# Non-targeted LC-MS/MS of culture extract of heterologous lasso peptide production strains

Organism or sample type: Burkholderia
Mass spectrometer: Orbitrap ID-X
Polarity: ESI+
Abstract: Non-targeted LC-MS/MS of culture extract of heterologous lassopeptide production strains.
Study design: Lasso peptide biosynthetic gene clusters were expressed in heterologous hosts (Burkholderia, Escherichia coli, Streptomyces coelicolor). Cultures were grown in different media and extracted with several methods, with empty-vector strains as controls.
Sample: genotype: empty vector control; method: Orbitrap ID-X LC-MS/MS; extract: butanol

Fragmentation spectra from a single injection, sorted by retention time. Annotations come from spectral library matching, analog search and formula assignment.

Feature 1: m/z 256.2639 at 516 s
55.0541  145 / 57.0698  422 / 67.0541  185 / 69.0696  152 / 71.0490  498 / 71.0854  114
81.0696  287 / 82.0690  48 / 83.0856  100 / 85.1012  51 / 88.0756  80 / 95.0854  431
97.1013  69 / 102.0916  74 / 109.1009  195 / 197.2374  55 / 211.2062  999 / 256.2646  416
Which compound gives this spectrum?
The ion is C16H34NO+.
Peak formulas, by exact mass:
- 55.0541 C4H7+
- 57.0698 C4H9+
- 67.0541 C5H7+
- 69.0696 C5H9+
- 71.0490 C4H7O+
- 71.0854 C5H11+
- 81.0696 C6H9+
- 83.0856 C6H11+
- 85.1012 C6H13+
- 88.0756 C4H10NO+
- 95.0854 C7H11+
- 97.1013 C7H13+
- 102.0916 C5H12NO+
- 109.1009 C8H13+
- 211.2062 C14H27O+ (C2H7N lost)
- 256.2646 precursor

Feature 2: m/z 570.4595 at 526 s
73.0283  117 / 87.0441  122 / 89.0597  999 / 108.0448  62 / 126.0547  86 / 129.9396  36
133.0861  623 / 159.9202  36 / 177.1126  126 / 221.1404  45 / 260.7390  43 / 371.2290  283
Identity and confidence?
Ion C29H64NO9+, likely [M+NH4]+ of C29H60O9; structure open. Likely class: Organooxygen compounds.
Chance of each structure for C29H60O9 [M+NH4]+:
- CCCCCCCCCCCC(C)OCCOCCOCCOCCOCCOCCOCCOCCO 0.26
- CCCCCCCCCCCCCOCCOCCOCCOCCOCCOCCOCCOCCO 0.14
- CCCCCCCCCCC(CC)OCCOCCOCCOCCOCCOCCOCCOCCO (in silico) 0.04
- CCCCCCC(CCCCCC)OCCOCCOCCOCCOCCOCCOCCOCCO (in silico) 0.03
- none of these 0.53
Peak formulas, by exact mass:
- 73.0283 C3H5O2+
- 87.0441 C4H7O2+
- 89.0597 C4H9O2+
- 133.0861 C6H13O3+
- 177.1126 C8H17O4+

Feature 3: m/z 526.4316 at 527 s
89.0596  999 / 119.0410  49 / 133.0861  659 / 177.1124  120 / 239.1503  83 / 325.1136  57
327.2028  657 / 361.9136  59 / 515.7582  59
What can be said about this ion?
Ion C27H60NO8+, likely [M+NH4]+ of C27H56O8; structure open. Likely class: Organooxygen compounds.
Chance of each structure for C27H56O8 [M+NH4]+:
- CCCCCCCCCCCCCOCCOCCOCCOCCOCCOCCOCCO 0.19
- CCCCCCCCCCCC(C)OCCOCCOCCOCCOCCOCCOCCO (in silico) 0.10
- none of these 0.71

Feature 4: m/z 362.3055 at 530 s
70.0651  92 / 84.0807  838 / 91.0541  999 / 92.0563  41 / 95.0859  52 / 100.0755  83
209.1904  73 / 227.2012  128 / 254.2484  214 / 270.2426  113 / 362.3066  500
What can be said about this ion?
The ion is C23H40NO2+. Likely class: Benzene and substituted derivatives.
Peak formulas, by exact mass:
- 70.0651 C4H8N+
- 84.0807 C5H10N+
- 91.0541 C7H7+
- 95.0859 C7H11+
- 100.0755 C5H10NO+
- 209.1904 C14H25O+
- 227.2012 C14H27O2+
- 254.2484 C16H32NO+
- 270.2426 C16H32NO2+ (C7H8 lost)
- 362.3066 precursor

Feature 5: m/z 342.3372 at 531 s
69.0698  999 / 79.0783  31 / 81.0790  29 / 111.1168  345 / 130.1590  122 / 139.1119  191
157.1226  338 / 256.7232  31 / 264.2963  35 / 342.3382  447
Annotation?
C21H44NO2+ fits the precursor and fragments; [M+H]+ of C21H43NO2. Structure not assigned.
Peak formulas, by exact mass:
- 69.0698 C5H9+
- 111.1168 C8H15+
- 130.1590 C8H20N+
- 139.1119 C9H15O+
- 157.1226 C9H17O2+
- 342.3382 precursor

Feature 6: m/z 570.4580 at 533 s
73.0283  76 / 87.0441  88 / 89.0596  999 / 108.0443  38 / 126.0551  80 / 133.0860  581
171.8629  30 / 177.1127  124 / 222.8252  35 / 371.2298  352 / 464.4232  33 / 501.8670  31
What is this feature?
Ion C29H64NO9+, likely [M+NH4]+ of C29H60O9; structure open. Likely class: Organooxygen compounds.
Chance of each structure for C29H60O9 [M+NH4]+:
- CCCCCCCCCCCC(C)OCCOCCOCCOCCOCCOCCOCCOCCO 0.26
- CCCCCCCCCCCCCOCCOCCOCCOCCOCCOCCOCCOCCO 0.14
- CCCCCCCCCCC(CC)OCCOCCOCCOCCOCCOCCOCCOCCO (in silico) 0.04
- CCCCCCC(CCCCCC)OCCOCCOCCOCCOCCOCCOCCOCCO (in silico) 0.03
- none of these 0.53
Peak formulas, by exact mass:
- 73.0283 C3H5O2+
- 87.0441 C4H7O2+
- 89.0596 C4H9O2+
- 133.0860 C6H13O3+
- 177.1127 C8H17O4+

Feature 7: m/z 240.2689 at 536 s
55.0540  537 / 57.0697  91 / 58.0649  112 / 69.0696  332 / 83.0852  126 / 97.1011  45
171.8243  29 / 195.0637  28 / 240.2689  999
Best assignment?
Ion C16H34N+, likely [M+H]+ of C16H33N; structure open.
Chance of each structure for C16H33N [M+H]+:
- 2-decyl-6-methylpiperidine, CCCCCCCCCCC1CCCC(C)N1 0.36
- hexadec-7-en-1-amine, CCCCCCCCC=CCCCCCCN 0.09
- none of these 0.55
Peak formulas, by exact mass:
- 55.0540 C4H7+
- 57.0697 C4H9+
- 58.0649 C3H8N+
- 69.0696 C5H9+
- 83.0852 C6H11+
- 97.1011 C7H13+
- 240.2689 precursor

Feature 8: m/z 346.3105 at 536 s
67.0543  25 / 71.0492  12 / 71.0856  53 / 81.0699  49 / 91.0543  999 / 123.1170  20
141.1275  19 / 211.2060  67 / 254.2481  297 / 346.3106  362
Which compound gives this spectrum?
Ion C23H40NO+, likely [M]+ of C23H40NO; structure open.
Chance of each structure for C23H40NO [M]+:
- CC(=O)CCCCCCCCCCCC[N+](C)(C)Cc1ccccc1 0.06
- CCCCCCCCCCCC(=O)CC[N+](C)(C)Cc1ccccc1 (in silico) 0.04
- CCCCCCCCC(=O)CCCCC[N+](C)(C)Cc1ccccc1 (in silico) 0.03
- none of these 0.87
Peak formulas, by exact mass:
- 71.0856 C5H11+
- 81.0699 C6H9+
- 91.0543 C7H7+
- 211.2060 C14H27O+
- 254.2481 C16H32NO+ (C7H8 lost)
- 346.3106 precursor

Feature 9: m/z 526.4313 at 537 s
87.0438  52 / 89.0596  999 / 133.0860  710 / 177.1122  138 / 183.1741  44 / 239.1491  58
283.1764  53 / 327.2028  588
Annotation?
Ion C27H60NO8+, likely [M+NH4]+ of C27H56O8; structure open.
Chance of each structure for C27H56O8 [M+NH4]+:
- CCCCCCCCCCCCCOCCOCCOCCOCCOCCOCCOCCO 0.19
- CCCCCCCCCCCC(C)OCCOCCOCCOCCOCCOCCOCCO (in silico) 0.10
- none of these 0.71
Peak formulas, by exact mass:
- 87.0438 C4H7O2+
- 183.1741 C12H23O+
- 239.1491 C10H23O6+

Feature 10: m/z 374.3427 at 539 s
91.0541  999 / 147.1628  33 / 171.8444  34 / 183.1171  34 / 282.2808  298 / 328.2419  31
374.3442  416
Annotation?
The ion is C25H44NO+.
Peak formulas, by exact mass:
- 91.0541 C7H7+
- 374.3442 precursor

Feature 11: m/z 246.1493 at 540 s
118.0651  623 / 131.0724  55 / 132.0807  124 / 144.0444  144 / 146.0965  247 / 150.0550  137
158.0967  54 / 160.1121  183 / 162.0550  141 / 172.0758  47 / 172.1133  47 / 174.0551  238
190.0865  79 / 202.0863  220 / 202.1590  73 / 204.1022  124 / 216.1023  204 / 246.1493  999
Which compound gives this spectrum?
The ion is C15H20NO2+.
Peak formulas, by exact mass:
- 118.0651 C8H8N+
- 132.0807 C9H10N+
- 144.0444 C9H6NO+
- 146.0965 C10H12N+
- 150.0550 C8H8NO2+ (C7H12 lost)
- 158.0967 C11H12N+ (C4H8O2 lost)
- 160.1121 C11H14N+ (C4H6O2 lost)
- 162.0550 C9H8NO2+ (C6H12 lost)
- 172.0758 C11H10NO+ (C4H10O lost)
- 174.0551 C10H8NO2+ (C5H12 lost)
- 190.0865 C11H12NO2+ (C4H8 lost)
- 202.0863 C12H12NO2+ (C3H8 lost)
- 202.1590 C14H20N+ (CO2 lost)
- 204.1022 C12H14NO2+ (C3H6 lost)
- 216.1023 C13H14NO2+ (C2H6 lost)
- 246.1493 precursor

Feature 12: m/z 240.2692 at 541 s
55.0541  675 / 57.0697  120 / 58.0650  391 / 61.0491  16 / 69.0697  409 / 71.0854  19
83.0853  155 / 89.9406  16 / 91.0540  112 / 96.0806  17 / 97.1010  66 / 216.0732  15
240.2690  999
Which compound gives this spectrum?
Ion C16H34N+, likely [M+H]+ of C16H33N; structure open.
Chance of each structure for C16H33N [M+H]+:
- 2-decyl-6-methylpiperidine, CCCCCCCCCCC1CCCC(C)N1 0.36
- hexadec-7-en-1-amine, CCCCCCCCC=CCCCCCCN 0.09
- none of these 0.55
Peak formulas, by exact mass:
- 55.0541 C4H7+
- 57.0697 C4H9+
- 58.0650 C3H8N+
- 69.0697 C5H9+
- 83.0853 C6H11+
- 97.1010 C7H13+
- 240.2690 precursor

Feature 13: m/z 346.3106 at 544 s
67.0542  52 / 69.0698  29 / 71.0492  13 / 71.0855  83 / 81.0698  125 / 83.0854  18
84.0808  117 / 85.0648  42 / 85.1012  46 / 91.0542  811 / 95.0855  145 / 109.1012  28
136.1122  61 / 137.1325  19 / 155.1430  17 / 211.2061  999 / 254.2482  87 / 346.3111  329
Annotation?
Ion C23H40NO+, likely [M]+ of C23H40NO; structure open.
Chance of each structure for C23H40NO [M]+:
- CCCCCCCCCC(=O)CCCC[N+](C)(C)Cc1ccccc1 (in silico) 0.19
- none of these 0.81
Peak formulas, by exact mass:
- 67.0542 C5H7+
- 71.0855 C5H11+
- 81.0698 C6H9+
- 84.0808 C5H10N+
- 85.0648 C5H9O+
- 85.1012 C6H13+
- 91.0542 C7H7+
- 95.0855 C7H11+
- 136.1122 C9H14N+
- 211.2061 C14H27O+
- 254.2482 C16H32NO+ (C7H8 lost)
- 346.3111 precursor

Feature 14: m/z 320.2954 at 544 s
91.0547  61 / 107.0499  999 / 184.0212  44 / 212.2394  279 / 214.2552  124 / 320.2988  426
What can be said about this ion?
The ion is C21H38NO+.
Peak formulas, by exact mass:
- 91.0547 C7H7+
- 107.0499 C7H7O+

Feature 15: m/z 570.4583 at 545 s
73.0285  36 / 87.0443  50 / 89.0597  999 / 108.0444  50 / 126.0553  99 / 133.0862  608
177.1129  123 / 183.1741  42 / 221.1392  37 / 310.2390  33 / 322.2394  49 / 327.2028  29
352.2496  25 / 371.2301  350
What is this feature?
Ion C29H64NO9+, likely [M+NH4]+ of C29H60O9; structure open.
Chance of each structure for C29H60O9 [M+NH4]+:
- CCCCCCCCCCCC(C)OCCOCCOCCOCCOCCOCCOCCOCCO 0.26
- CCCCCCCCCCCCCOCCOCCOCCOCCOCCOCCOCCOCCO 0.14
- CCCCCCCCCCC(CC)OCCOCCOCCOCCOCCOCCOCCOCCO (in silico) 0.04
- CCCCCCC(CCCCCC)OCCOCCOCCOCCOCCOCCOCCOCCO (in silico) 0.03
- none of these 0.53
Peak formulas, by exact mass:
- 87.0443 C4H7O2+
- 89.0597 C4H9O2+
- 133.0862 C6H13O3+
- 177.1129 C8H17O4+
- 183.1741 C12H23O+

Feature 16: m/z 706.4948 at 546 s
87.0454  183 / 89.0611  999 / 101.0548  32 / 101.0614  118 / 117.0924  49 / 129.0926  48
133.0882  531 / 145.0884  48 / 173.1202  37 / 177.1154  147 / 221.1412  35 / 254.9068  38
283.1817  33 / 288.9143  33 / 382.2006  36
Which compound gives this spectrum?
No confident match or formula.

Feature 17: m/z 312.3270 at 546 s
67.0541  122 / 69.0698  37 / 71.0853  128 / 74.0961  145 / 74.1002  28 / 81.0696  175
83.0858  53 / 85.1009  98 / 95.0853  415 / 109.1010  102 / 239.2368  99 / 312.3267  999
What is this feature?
The ion is C20H42NO+.
Chance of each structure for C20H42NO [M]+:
- ethyl-dimethyl-(5-oxohexadecyl)azanium, CCCCCCCCCCCC(=O)CCCC[N+](C)(C)CC 0.30
- none of these 0.70
Peak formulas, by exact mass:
- 67.0541 C5H7+
- 69.0698 C5H9+
- 71.0853 C5H11+
- 74.0961 C4H12N+
- 81.0696 C6H9+
- 83.0858 C6H11+
- 85.1009 C6H13+
- 95.0853 C7H11+
- 109.1010 C8H13+
- 239.2368 C16H31O+ (C4H11N lost)
- 312.3267 precursor

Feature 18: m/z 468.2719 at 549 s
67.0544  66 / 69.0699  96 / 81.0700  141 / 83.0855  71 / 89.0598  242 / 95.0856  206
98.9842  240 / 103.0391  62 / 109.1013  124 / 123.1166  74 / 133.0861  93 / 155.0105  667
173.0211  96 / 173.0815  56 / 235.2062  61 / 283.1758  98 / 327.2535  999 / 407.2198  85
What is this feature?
The ion is C21H43NO8P+.
Peak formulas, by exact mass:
- 67.0544 C5H7+
- 69.0699 C5H9+
- 81.0700 C6H9+
- 83.0855 C6H11+
- 89.0598 C4H9O2+
- 95.0856 C7H11+
- 98.9842 H4O4P+
- 103.0391 C4H7O3+
- 109.1013 C8H13+
- 123.1166 C9H15+
- 133.0861 C6H13O3+
- 155.0105 C3H8O5P+
- 173.0211 C3H10O6P+
- 173.0815 C8H13O4+
- 235.2062 C16H27O+
- 327.2535 C19H35O4+
- 407.2198 C19H36O7P+ (C2H7NO lost)

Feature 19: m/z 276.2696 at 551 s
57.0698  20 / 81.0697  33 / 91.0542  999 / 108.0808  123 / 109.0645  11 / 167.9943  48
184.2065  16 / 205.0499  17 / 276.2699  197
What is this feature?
The ion is C19H34N+.
Peak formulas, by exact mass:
- 91.0542 C7H7+
- 108.0808 C7H10N+
- 276.2699 precursor

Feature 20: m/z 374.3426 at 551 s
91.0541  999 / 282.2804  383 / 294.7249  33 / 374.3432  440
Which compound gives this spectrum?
The ion is C25H44NO+.
Peak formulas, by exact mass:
- 91.0541 C7H7+
- 374.3432 precursor

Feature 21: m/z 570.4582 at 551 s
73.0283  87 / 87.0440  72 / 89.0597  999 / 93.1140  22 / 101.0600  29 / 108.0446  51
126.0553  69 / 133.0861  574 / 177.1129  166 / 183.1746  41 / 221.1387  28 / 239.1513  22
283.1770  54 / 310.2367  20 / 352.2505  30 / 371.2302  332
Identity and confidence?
Ion C29H64NO9+, likely [M+NH4]+ of C29H60O9; structure open.
Chance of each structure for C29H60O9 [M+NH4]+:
- CCCCCCCCCCCC(C)OCCOCCOCCOCCOCCOCCOCCOCCO 0.26
- CCCCCCCCCCCCCOCCOCCOCCOCCOCCOCCOCCOCCO 0.14
- CCCCCCCCCCC(CC)OCCOCCOCCOCCOCCOCCOCCOCCO (in silico) 0.04
- CCCCCCC(CCCCCC)OCCOCCOCCOCCOCCOCCOCCOCCO (in silico) 0.03
- none of these 0.53
Peak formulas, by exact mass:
- 73.0283 C3H5O2+
- 87.0440 C4H7O2+
- 89.0597 C4H9O2+
- 133.0861 C6H13O3+
- 177.1129 C8H17O4+
- 183.1746 C12H23O+

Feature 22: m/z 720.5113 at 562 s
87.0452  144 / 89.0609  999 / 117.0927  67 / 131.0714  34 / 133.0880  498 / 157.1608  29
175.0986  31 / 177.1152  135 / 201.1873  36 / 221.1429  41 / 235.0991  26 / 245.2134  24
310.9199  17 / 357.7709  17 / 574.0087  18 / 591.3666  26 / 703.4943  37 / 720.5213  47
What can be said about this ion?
Unassigned.

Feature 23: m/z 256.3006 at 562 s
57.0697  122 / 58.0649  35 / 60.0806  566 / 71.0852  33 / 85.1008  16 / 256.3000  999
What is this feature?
[M]+, C17H38N, CCCCCCCCCCCCCC[N+](C)(C)C, Trimethyltetradecylammonium [level 2] Chain, branch and double-bond positions are not determined.
Peak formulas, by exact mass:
- 57.0697 C4H9+
- 58.0649 C3H8N+
- 60.0806 C3H10N+
- 71.0852 C5H11+
- 85.1008 C6H13+
- 256.3000 precursor

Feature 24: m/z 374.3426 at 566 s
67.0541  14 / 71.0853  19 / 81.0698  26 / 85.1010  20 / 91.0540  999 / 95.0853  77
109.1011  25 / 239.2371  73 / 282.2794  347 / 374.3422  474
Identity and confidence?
Ion C25H44NO+, likely [M]+ of C25H44NO; structure open. Likely class: Benzene and substituted derivatives.
Chance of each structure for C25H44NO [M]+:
- benzyl-hexadecanoyl-dimethylazanium, CCCCCCCCCCCCCCCC(=O)[N+](C)(C)Cc1ccccc1 0.26
- CCCCCCCCCCC(=O)CCCCC[N+](C)(C)Cc1ccccc1 (in silico) 0.06
- none of these 0.68
Peak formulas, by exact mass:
- 91.0540 C7H7+
- 95.0853 C7H11+
- 239.2371 C16H31O+
- 282.2794 C18H36NO+ (C7H8 lost)
- 374.3422 precursor

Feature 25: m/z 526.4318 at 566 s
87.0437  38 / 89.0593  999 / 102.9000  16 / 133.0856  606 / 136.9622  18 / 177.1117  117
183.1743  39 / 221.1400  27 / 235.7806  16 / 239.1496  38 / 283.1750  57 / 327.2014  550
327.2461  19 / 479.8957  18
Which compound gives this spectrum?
Ion C27H60NO8+, likely [M+NH4]+ of C27H56O8; structure open.
Chance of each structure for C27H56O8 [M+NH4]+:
- CCCCCCCCCCCCCOCCOCCOCCOCCOCCOCCOCCO 0.19
- CCCCCCCCCCCC(C)OCCOCCOCCOCCOCCOCCOCCO (in silico) 0.10
- none of these 0.71
Peak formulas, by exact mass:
- 283.1750 C12H27O7+
- 327.2014 C14H31O8+

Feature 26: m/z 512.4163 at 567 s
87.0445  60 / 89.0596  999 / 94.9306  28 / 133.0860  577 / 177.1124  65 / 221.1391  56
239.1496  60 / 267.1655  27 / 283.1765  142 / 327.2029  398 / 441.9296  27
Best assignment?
Ion C26H58NO8+, likely [M+NH4]+ of C26H54O8; structure open.
Chance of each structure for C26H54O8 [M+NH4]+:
- Dodecylheptaglycol, CCCCCCCCCCCCOCCOCCOCCOCCOCCOCCOCCO 0.30
- CCCCCCCCCCC(C)OCCOCCOCCOCCOCCOCCOCCO (in silico) 0.05
- none of these 0.65
Peak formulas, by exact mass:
- 87.0445 C4H7O2+
- 89.0596 C4H9O2+
- 133.0860 C6H13O3+
- 177.1124 C8H17O4+
- 221.1391 C10H21O5+
- 239.1496 C10H23O6+

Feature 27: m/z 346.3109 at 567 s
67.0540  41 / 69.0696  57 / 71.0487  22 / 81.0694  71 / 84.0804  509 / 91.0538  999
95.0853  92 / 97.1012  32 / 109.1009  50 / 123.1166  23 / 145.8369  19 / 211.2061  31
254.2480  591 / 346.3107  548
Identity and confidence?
Ion C23H40NO+, likely [M]+ of C23H40NO; structure open.
Chance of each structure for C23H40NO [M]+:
- CC(=O)CCCCCCCCCCCC[N+](C)(C)Cc1ccccc1 0.06
- CCCCCCCCCCCC(=O)CC[N+](C)(C)Cc1ccccc1 (in silico) 0.04
- CCCCCCCCC(=O)CCCCC[N+](C)(C)Cc1ccccc1 (in silico) 0.03
- none of these 0.87
Peak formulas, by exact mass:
- 67.0540 C5H7+
- 69.0696 C5H9+
- 81.0694 C6H9+
- 84.0804 C5H10N+
- 91.0538 C7H7+
- 95.0853 C7H11+
- 109.1009 C8H13+
- 254.2480 C16H32NO+ (C7H8 lost)
- 346.3107 precursor

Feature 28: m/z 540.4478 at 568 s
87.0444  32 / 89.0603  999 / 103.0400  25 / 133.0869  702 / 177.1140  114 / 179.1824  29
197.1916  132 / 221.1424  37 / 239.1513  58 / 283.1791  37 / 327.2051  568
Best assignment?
No annotation.

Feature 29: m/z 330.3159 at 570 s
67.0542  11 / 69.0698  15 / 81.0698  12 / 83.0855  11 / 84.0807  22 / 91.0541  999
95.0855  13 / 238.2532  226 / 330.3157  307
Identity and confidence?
The ion is C23H40N+.
Peak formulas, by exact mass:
- 91.0541 C7H7+
- 238.2532 C16H32N+ (C7H8 lost)
- 330.3157 precursor
